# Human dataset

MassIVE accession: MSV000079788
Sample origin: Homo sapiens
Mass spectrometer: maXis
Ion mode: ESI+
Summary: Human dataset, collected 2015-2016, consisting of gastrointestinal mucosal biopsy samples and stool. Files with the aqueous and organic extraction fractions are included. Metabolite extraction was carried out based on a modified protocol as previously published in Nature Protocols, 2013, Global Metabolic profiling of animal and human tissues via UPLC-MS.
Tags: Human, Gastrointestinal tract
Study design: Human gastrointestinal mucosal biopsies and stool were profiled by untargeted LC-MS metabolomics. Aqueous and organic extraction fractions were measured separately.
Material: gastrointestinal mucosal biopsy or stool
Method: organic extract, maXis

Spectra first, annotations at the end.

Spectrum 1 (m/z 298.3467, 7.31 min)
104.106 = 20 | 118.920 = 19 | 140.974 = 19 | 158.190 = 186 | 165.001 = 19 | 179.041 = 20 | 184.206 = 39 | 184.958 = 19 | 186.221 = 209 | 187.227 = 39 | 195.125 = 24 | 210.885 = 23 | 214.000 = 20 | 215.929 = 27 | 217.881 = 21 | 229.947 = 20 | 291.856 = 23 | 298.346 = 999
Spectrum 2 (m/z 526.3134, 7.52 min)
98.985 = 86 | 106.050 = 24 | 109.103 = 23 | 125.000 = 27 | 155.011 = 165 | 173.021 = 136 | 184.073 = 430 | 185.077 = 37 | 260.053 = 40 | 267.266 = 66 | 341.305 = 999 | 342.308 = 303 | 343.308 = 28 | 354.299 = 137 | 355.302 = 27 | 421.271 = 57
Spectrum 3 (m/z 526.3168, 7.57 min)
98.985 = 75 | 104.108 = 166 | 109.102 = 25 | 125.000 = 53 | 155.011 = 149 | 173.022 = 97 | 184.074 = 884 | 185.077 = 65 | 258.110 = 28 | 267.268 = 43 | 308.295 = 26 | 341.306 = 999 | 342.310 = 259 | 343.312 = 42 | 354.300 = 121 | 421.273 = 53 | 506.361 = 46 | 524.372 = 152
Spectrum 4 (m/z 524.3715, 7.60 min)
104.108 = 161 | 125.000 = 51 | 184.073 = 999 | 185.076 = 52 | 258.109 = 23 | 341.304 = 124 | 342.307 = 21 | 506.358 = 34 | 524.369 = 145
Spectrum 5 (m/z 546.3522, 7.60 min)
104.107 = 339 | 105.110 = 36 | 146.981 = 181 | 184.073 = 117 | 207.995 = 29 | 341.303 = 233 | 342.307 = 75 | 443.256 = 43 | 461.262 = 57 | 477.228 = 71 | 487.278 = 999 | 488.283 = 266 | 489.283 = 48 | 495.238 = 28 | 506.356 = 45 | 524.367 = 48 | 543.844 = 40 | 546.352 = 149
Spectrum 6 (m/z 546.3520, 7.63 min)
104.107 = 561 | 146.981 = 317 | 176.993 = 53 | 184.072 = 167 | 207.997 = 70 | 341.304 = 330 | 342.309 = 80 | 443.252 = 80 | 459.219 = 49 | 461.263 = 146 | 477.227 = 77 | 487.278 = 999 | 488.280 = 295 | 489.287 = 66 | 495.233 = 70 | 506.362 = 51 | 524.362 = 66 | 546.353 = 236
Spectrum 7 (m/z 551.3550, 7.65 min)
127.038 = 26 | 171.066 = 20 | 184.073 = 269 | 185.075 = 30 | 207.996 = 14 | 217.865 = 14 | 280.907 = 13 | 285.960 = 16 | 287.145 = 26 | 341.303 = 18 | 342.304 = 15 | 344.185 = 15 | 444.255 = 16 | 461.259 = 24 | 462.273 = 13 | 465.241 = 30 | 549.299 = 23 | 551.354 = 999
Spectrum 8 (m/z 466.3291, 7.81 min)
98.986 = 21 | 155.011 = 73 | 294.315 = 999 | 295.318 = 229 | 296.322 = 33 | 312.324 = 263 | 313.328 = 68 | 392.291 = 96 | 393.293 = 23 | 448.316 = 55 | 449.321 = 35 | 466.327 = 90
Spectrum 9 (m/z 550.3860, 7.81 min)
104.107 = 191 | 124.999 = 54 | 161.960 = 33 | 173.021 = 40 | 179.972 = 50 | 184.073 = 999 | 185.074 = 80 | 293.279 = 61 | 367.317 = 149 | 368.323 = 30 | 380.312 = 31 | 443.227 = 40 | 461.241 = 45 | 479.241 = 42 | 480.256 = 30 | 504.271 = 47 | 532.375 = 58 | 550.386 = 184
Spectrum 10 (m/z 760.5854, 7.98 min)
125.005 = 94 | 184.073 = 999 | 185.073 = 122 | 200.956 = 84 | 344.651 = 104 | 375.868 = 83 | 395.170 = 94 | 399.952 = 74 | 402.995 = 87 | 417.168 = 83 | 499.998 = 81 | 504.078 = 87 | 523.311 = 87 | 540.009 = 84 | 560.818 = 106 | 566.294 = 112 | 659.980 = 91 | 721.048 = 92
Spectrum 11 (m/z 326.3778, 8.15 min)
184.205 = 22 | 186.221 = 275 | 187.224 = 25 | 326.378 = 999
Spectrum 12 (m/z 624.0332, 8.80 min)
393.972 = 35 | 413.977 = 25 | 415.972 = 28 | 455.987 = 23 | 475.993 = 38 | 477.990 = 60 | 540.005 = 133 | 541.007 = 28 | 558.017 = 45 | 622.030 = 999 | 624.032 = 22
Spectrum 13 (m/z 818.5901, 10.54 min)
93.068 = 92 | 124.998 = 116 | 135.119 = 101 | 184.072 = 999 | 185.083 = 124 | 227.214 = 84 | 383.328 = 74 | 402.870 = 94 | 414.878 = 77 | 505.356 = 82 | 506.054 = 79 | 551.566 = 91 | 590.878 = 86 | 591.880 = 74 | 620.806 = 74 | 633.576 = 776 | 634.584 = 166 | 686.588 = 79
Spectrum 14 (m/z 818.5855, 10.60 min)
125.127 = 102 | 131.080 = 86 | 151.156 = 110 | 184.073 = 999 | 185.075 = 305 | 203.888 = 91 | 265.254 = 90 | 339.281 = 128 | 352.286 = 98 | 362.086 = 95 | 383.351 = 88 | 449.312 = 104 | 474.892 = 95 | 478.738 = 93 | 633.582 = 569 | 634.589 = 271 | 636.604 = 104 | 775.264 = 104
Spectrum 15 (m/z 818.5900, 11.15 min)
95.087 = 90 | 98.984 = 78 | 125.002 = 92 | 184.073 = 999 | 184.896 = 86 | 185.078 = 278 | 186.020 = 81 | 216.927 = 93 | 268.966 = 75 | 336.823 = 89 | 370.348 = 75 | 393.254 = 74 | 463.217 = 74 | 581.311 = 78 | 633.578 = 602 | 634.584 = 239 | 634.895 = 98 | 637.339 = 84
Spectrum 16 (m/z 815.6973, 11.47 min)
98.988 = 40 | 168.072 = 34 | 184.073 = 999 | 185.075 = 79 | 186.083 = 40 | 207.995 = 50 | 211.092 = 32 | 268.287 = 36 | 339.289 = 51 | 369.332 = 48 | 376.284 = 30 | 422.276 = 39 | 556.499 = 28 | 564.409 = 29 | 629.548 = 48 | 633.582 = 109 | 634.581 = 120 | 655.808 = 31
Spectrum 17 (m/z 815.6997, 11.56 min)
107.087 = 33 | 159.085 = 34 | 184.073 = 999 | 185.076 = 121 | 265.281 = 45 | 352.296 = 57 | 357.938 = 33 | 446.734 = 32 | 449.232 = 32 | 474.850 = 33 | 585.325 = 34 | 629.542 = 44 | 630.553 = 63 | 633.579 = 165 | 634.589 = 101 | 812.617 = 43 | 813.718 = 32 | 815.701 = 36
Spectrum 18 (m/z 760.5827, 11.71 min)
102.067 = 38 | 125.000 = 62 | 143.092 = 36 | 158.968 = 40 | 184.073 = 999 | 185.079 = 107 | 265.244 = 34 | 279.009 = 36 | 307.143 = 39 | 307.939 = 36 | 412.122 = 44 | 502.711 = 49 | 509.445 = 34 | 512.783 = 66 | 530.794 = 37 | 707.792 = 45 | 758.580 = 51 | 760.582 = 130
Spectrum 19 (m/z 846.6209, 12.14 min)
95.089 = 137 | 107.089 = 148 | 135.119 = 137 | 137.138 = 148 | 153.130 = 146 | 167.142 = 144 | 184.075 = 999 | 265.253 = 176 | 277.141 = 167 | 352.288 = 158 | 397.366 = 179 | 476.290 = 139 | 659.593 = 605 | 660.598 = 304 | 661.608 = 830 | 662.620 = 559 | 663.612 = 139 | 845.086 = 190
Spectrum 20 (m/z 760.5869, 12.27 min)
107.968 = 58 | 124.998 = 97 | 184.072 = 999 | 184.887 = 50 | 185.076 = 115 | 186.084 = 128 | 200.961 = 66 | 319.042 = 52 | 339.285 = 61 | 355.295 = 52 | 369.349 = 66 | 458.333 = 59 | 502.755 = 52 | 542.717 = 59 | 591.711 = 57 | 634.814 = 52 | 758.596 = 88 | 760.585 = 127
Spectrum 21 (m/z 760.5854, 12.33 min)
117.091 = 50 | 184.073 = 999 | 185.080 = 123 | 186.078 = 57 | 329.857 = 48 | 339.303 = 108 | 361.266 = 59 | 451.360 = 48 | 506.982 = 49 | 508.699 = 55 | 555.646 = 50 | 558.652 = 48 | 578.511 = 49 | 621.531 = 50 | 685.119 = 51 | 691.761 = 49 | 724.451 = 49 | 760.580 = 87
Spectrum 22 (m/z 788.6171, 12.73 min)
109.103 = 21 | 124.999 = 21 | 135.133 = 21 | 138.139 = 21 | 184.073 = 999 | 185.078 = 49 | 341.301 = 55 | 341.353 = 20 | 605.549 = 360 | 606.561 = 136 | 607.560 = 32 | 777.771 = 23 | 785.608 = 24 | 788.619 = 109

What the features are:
1 (298.3467): The ion is C20H44N+. Class: Organonitrogen compounds. Confidence 0.91.
Peaks: m/z 158.190 C10H24N+ | m/z 184.206 C12H26N+ | m/z 186.221 C12H28N+ | m/z 298.346 precursor
2 (526.3134): [M+H]+ of LPS 18:0, C24H48NO9P.
Peaks: m/z 98.985 H4O4P+ | m/z 173.021 C3H10O6P+ | m/z 267.266 C18H35O+ | m/z 341.305 C21H41O3+ | m/z 354.299 C21H40NO3+ | m/z 421.271 C21H42O6P+
3 (526.3168): [M+H]+ of LPS 18:0, C24H48NO9P. Confidence 0.94.
Peaks: m/z 98.985 H4O4P+ | m/z 104.108 C5H14NO+ | m/z 125.000 C2H6O4P+ | m/z 267.268 C18H35O+ | m/z 341.306 C21H41O3+ | m/z 354.300 C21H40NO3+ | m/z 421.273 C21H42O6P+
4 (524.3715): Fragments are those of a lysophosphatidylcholine. Mass fits LPC 18:0, C26H54NO7P, as [M+H]+. The spectrum gives chain length, not branching or attachment site.
Peaks: m/z 104.108 C5H14NO+ | m/z 125.000 C2H6O4P+ | m/z 341.304 C21H41O3+ | m/z 524.369 precursor
5 (546.3522): Tentative: LPC 18:0 (C26H54NO7P, [M+Na]+). (lysophosphatidylcholine).
Peaks: m/z 104.107 C5H14NO+ | m/z 146.981 C2H5NaO4P+ | m/z 341.303 C21H41O3+ | m/z 487.278 C23H45NaO7P+ (loss of C3H9N) | m/z 546.352 precursor
6 (546.3520): Tentative: LPC 18:0 (C26H54NO7P, [M+Na]+).
Peaks: m/z 104.107 C5H14NO+ | m/z 146.981 C2H5NaO4P+ | m/z 341.304 C21H41O3+ | m/z 443.252 C21H41NaO6P+ | m/z 487.278 C23H45NaO7P+ (loss of C3H9N) | m/z 546.353 precursor
7 (551.3550): Unassigned.
8 (466.3291): Ion C23H49NO6P+, likely [M+H]+ of C23H48NO6P; structure open. Confidence 0.98.
Possible structures for C23H48NO6P [M+H]+ (probability): CCCCCCCCC=CCCCCCCCCNCCOP(=O)(O)OCC(O)CO (in silico), p=0.09 | something else, p=0.91
Peaks: m/z 155.011 C3H8O5P+ | m/z 294.315 C20H40N+ | m/z 312.324 C20H42NO+ | m/z 392.291 C20H43NO4P+ (loss of C3H6O2) | m/z 448.316 C23H47NO5P+ (loss of H2O) | m/z 466.327 precursor
9 (550.3860): lysophosphatidylcholine; LPC 20:1; C28H56NO7P; [M+H]+.
Peaks: m/z 104.107 C5H14NO+ | m/z 124.999 C2H6O4P+ | m/z 367.317 C23H43O3+ | m/z 532.375 C28H55NO6P+ (loss of H2O) | m/z 550.386 precursor
10 (760.5854): PC 34:1, C42H82NO8P, [M+H]+; phosphatidylcholine by its class-specific fragments. Only the total of carbons and double bonds is known.
11 (326.3778): [M]+ of C22H48N: Didecyl-dimethylammonium, CCCCCCCCCC[N+](C)(C)CCCCCCCCCC, or an isomer much like it. Class: Organonitrogen compounds. Confidence 0.95.
Possible structures for C22H48N [M]+ (probability): Didecyl-dimethylammonium, CCCCCCCCCC[N+](C)(C)CCCCCCCCCC, p=0.48 | something else, p=0.52
Peaks: m/z 184.205 C12H26N+ | m/z 186.221 C12H28N+ | m/z 326.378 precursor
12 (624.0332): Not annotated.
13 (818.5901): [M+H]+ of PS 38:1, C44H84NO10P (rule-based lipid annotation).
Peaks: m/z 383.328 C27H43O+ | m/z 634.584 C37H81NO4P+
14 (818.5855): Fragments are those of a phosphatidylserine. Mass fits PS 38:1, C44H84NO10P, as [M+H]+. Only the total of carbons and double bonds is known.
Peaks: m/z 265.254 C18H33O+ | m/z 352.286 C21H38NO3+ | m/z 383.351 C24H47O3+ | m/z 633.582 C41H77O4+ | m/z 634.589 C37H81NO4P+
15 (818.5900): [M+H]+ of PS 38:1, C44H84NO10P (rule-based lipid annotation).
Peaks: m/z 98.984 H4O4P+ | m/z 370.348 C26H44N+ | m/z 633.578 C41H77O4+
16 (815.6973): Level 3: SM 42:1;O2 | C47H95N2O6P | [M+H]+.
17 (815.6997): Level 3: SM 42:1;O2 | C47H95N2O6P | [M+H]+.
Peaks: m/z 630.553 C37H77NO4P+ | m/z 815.701 precursor
18 (760.5827): Fragments are those of a phosphatidylcholine. Mass fits PC 34:1, C42H82NO8P, as [M+H]+.
Peaks: m/z 125.000 C2H6O4P+ | m/z 158.968 CH4O7P+
19 (846.6209): Lipid: PS 40:1 (C46H88NO10P, [M+H]+).
Peaks: m/z 167.142 C11H19O+ | m/z 265.253 C18H33O+ | m/z 277.141 C16H21O4+ | m/z 397.366 C25H49O3+ | m/z 659.593 C43H79O4+ | m/z 660.598 C39H83NO4P+ | m/z 662.620 C39H85NO4P+
20 (760.5869): Fragments are those of a phosphatidylcholine. Mass fits PC 34:1, C42H82NO8P, as [M+H]+.
Peaks: m/z 369.349 C27H45+ | m/z 760.585 precursor
21 (760.5854): [M+H]+ of PC 34:1, C42H82NO8P (rule-based lipid annotation). Sum composition; the individual chains are not resolved.
Peaks: m/z 117.091 C6H13O2+ | m/z 185.080 C9H13O4+ | m/z 339.303 C25H39+ | m/z 578.511 C36H68NO4+ | m/z 760.580 precursor
22 (788.6171): Lipid: PC 36:1 (C44H86NO8P, [M+H]+).
Peaks: m/z 341.301 C21H41O3+ | m/z 605.549 C39H73O4+ | m/z 788.619 precursor
